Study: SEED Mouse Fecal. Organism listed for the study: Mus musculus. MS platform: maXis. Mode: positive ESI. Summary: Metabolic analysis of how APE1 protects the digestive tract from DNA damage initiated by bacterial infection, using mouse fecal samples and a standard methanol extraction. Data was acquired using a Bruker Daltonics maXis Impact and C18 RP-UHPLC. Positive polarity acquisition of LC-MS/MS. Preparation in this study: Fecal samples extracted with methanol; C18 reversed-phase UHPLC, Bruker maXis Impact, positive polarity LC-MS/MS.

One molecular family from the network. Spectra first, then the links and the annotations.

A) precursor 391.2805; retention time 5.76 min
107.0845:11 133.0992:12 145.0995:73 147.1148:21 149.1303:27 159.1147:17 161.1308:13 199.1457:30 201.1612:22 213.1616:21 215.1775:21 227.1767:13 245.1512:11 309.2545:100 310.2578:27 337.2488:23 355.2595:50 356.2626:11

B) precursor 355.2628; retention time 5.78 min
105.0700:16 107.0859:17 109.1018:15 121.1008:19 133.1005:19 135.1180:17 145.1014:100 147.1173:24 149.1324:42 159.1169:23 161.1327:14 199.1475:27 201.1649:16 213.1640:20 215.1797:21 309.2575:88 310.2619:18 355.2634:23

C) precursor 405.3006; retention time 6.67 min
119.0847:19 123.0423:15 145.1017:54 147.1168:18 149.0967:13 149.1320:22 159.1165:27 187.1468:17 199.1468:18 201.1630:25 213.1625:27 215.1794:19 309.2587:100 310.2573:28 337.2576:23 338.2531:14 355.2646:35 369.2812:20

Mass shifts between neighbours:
A - B: 36.0177 (+H4O2)
C - A: 14.0201 (+CH2)

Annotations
A: C24H38O4, seen as [M+H]+. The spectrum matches 12-Ketolithocholic acid, CC(CCC(=O)O)C1CCC2C3CCC4CC(O)CCC4(C)C3CC(=O)C12C (MSI level 2). Stereochemistry is not determined.
B: Ion formula C24H35O2+; adduct and structure open. Possibly formed in the source.
C: Formula C25H40O4, ion [M+H]+. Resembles methyl (3alpha)-3-hydroxy-12-oxocholan-24-oate (COC(=O)CCC(C)C1CCC2C3CCC4CC(O)CCC4(C)C3CC(=O)C12C) but not peak for peak; possibly an isomer.
